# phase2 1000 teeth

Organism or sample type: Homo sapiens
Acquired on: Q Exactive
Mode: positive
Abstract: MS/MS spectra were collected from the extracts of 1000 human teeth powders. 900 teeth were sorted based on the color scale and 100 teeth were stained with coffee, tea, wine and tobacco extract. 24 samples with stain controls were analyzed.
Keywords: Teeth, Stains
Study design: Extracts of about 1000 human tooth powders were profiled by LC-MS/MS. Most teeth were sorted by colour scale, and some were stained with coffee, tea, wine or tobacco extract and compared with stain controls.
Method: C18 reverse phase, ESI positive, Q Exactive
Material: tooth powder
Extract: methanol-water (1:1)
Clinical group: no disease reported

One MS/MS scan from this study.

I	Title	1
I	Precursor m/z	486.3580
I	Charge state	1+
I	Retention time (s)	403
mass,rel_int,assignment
79.054,162,C6H7+
81.070,352,C6H9+
93.070,370,C7H9+
95.086,315,C7H11+
105.070,191,C8H9+
107.086,210,C8H11+
109.101,289,C8H13+
119.085,232,C9H11+
121.101,405,C9H13+
135.117,252,C10H15+
163.112,161,C11H15O+
165.091,395,C10H13O2+
221.152,225,
305.247,999,C20H33O2+
//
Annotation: Composition C30H48NO4+; not identified further. (p = 0.99)
